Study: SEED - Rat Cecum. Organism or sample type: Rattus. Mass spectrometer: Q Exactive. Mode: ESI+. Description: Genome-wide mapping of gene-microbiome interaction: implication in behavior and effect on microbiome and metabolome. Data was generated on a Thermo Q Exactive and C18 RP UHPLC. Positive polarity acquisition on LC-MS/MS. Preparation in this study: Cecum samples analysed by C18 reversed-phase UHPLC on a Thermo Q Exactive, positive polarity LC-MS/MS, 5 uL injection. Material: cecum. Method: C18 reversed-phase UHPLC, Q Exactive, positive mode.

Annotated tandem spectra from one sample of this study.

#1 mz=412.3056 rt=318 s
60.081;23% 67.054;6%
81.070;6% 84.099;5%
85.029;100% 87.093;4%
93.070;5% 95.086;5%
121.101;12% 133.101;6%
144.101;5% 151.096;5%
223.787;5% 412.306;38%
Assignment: Level 3: CAR 16:2;O | C23H41NO5 | [M+H]+.
Peak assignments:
- 60.081: C3H10N+
- 67.054: C5H7+
- 81.070: C6H9+
- 85.029: C4H5O2+
- 93.070: C7H9+
- 95.086: C7H11+
- 121.101: C9H13+
- 133.101: C10H13+
- 144.101: C7H14NO2+
- 151.096: C6H15O4+
- 412.306: C23H42NO5+ precursor

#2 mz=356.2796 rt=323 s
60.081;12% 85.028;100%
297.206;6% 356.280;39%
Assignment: acylcarnitine; CAR 13:1; C20H37NO4; [M+H]+. Double-bond position and branching are not determined.
Peak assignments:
- 60.081: C3H10N+
- 85.028: C4H5O2+
- 297.206: C17H29O4+ loss of C3H9N
- 356.280: C20H38NO4+ precursor

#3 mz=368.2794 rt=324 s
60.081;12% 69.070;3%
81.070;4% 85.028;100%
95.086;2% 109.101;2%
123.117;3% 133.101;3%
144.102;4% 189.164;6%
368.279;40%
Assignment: Composition C21H38NO4+; not identified further. Class: Fatty Acyls.
Peak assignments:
- 60.081: C3H10N+
- 81.070: C6H9+
- 85.028: C4H5O2+
- 144.102: C7H14NO2+
- 189.164: C14H21+
- 368.279: C21H38NO4+ precursor

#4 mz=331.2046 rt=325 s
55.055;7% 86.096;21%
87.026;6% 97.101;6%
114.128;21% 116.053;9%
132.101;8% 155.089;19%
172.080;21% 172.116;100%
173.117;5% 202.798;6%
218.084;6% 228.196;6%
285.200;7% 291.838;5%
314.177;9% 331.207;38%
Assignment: C16H31N2O3S+; most likely C16H30N2O3S as [M+H]+. No structure assigned. Class: Carboxylic acids and derivatives.
Peak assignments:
- 55.055: C4H7+
- 86.096: C5H12N+
- 87.026: C4H7S+
- 97.101: C7H13+
- 114.128: C7H16N+
- 116.053: C5H10NS+
- 132.101: C6H14NO2+
- 155.089: C9H15S+
- 172.080: C8H14NOS+
- 172.116: C9H18NS+
- 218.084: C9H16NO3S+
- 228.196: C13H26NO2+
- 285.200: C15H29N2OS+ loss of CH2O2
- 314.177: C16H28NO3S+ loss of NH3
- 331.207: C16H31N2O3S+ precursor

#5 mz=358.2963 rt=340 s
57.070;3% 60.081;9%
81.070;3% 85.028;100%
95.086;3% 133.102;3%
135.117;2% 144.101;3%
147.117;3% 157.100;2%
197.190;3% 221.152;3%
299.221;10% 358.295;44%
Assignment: CAR 13:0, C20H39NO4, [M+H]+; acylcarnitine by its class-specific fragments. Branching and the place of the chain on the backbone are not determined.
Peak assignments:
- 60.081: C3H10N+
- 85.028: C4H5O2+
- 299.221: C17H31O4+ loss of C3H9N
- 358.295: C20H40NO4+ precursor
